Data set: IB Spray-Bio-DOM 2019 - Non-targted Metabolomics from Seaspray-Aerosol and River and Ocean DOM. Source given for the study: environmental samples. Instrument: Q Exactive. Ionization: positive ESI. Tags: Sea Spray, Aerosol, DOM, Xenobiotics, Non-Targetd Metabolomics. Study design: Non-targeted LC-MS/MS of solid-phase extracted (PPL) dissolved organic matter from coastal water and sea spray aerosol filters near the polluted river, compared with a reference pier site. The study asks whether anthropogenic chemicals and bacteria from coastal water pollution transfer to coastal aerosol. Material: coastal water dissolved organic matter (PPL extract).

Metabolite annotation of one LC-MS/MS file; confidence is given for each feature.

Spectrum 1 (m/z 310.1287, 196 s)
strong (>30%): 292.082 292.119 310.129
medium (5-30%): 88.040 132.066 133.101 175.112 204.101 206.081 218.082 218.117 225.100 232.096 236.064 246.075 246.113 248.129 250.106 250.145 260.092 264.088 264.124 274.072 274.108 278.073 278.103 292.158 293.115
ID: Ion C15H20NO6+, likely [M+H]+ of C15H19NO6; structure open. Estimated probability 0.91.

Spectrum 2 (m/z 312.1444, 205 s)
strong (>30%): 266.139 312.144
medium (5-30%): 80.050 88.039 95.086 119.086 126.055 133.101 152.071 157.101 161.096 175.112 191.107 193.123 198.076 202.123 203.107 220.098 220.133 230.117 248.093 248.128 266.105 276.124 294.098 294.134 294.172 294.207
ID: Ion C15H22NO6+, likely [M+H]+ of C15H21NO6; structure open. Estimated probability 0.99.
Structure candidates for C15H21NO6 [M+H]+, most likely first: Domoic acid, CC(=CC=CC(C)C(=O)O)C1CNC(C(=O)O)C1CC(=O)O, p=11%; other, p=89%

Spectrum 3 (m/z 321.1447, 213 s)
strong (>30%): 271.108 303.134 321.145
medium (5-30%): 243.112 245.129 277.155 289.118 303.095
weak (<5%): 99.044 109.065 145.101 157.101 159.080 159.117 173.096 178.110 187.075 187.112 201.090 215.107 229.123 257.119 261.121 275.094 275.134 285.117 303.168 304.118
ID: Composition C16H21N2O5+; not identified further. Estimated probability 0.97.

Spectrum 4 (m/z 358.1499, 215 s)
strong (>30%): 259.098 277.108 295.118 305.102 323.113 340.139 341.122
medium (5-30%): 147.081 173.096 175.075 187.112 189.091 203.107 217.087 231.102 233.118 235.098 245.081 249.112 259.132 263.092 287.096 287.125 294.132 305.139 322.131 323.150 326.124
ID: Composition C16H24NO8+; not identified further. Estimated probability 1.00.

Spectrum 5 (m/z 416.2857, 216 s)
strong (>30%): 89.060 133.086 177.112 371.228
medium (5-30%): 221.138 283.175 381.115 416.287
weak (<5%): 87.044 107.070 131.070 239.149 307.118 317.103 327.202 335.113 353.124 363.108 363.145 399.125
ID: Ion C18H42NO9+, likely [M+NH4]+ of C18H38O9; structure open. Likely class: Organooxygen compounds. Estimated probability 0.96.

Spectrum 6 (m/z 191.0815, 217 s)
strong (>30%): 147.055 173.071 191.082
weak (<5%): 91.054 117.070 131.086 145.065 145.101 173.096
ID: Ion C10H11N2O2+, likely [M+H]+ of C10H10N2O2; structure open. Estimated probability 0.90.
Structure candidates for C10H10N2O2 [M+H]+, most likely first: 3-(2-Hydroxyethyl)quinazolin-4(3H)-one, O=c1c2ccccc2ncn1CCO, p=11%; 2-[(1S)-1-hydroxyethyl]-1H-quinazolin-4-one, CC(O)c1nc(O)c2ccccc2n1, p=5%; other, p=84%

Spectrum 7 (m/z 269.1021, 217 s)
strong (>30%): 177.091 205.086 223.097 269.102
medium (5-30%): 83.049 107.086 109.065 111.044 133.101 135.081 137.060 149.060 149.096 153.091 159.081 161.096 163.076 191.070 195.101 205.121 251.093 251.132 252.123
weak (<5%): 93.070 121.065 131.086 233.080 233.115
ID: Ion C13H17O6+, likely [M+H]+ of C13H16O6; structure open. Estimated probability 0.88.

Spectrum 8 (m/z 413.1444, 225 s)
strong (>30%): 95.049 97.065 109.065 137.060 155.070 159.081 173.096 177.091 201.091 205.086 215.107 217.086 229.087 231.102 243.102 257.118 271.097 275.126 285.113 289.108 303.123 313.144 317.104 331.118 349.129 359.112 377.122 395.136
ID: Ion C19H25O10+, likely [M+H]+ of C19H24O10; structure open. Estimated probability 0.92.

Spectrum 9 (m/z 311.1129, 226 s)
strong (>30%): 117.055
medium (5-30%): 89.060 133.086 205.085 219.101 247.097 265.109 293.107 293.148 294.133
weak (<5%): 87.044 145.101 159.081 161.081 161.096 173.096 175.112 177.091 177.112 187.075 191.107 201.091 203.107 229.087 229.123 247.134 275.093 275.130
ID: Ion C15H19O7+, likely [M+H]+ of C15H18O7; structure open. Estimated probability 0.94.

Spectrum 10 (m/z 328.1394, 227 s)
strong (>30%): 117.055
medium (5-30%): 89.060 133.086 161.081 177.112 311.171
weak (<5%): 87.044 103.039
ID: Ion C15H22NO7+, likely [M+NH4]+ of C15H18O7; structure open. Estimated probability 0.77.

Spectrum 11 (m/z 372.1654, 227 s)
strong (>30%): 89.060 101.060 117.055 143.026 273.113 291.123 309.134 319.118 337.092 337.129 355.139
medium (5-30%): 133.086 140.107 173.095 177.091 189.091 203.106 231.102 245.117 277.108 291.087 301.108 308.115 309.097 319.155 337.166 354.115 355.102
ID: Composition C17H26NO8+; not identified further. Estimated probability 1.00.

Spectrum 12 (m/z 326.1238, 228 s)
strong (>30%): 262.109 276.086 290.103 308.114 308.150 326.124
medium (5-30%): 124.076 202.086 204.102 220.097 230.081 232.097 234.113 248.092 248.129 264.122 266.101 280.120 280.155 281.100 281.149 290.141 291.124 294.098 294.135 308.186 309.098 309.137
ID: Composition C15H20NO7+; not identified further. Estimated probability 1.00.

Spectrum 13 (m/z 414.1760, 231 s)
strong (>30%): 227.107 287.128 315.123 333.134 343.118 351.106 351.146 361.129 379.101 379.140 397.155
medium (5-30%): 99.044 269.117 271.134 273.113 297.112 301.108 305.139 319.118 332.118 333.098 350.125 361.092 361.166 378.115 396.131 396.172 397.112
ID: Ion C19H28NO9+, likely [M+NH4]+ of C19H24O9; structure open. Estimated probability 0.94.

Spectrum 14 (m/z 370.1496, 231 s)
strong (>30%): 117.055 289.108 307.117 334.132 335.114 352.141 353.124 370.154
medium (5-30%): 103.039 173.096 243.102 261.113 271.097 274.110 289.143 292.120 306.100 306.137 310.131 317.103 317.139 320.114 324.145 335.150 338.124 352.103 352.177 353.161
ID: Composition C17H24NO8+; not identified further. Estimated probability 0.99.

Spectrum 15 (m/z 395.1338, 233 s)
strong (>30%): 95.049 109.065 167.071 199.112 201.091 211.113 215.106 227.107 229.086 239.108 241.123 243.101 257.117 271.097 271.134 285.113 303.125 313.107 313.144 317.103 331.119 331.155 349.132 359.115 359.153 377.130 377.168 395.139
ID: Ion C19H23O9+, likely [M+H]+ of C19H22O9; structure open. Estimated probability 0.94.

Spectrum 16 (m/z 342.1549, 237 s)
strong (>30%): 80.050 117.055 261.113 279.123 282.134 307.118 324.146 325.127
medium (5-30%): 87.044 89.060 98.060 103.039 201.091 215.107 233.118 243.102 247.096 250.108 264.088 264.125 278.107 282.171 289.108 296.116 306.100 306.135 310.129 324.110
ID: Composition C16H24NO7+; not identified further. Estimated probability 1.00.

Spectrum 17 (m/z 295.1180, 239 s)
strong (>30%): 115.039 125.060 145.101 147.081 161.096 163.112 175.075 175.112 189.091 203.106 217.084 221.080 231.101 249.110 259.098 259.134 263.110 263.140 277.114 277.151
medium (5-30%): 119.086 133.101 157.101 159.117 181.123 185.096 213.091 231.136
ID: Composition C15H19O6+; not identified further. Estimated probability 0.90.

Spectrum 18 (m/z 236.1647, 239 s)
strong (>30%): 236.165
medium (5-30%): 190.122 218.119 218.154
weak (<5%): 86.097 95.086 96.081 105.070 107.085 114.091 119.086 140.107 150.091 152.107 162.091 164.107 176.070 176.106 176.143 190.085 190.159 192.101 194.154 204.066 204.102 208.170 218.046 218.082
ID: Composition C14H22NO2+; not identified further. Estimated probability 1.00.

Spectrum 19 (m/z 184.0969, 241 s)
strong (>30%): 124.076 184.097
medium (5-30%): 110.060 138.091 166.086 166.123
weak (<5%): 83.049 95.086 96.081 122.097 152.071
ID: Composition C9H14NO3+; not identified further. Estimated probability 1.00.

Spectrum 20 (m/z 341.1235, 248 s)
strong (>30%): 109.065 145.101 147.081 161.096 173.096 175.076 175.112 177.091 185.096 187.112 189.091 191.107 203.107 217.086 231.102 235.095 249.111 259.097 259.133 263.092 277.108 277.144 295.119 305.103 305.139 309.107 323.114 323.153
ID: Ion C16H21O8+, likely [M+H]+ of C16H20O8; structure open. Estimated probability 0.95.

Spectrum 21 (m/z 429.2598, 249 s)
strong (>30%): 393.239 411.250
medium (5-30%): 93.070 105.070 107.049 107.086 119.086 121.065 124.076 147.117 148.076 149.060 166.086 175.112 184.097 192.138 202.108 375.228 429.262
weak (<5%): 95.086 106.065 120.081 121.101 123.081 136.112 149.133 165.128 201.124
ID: Ion C21H37N2O7+, likely [M+H]+ of C21H36N2O7; structure open. Estimated probability 0.98.

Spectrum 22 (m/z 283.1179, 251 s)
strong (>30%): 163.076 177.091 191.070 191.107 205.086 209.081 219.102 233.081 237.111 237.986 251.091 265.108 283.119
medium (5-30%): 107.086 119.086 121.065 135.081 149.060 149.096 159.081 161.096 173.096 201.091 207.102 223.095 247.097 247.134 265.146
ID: Composition C14H19O6+; not identified further. Estimated probability 1.00.
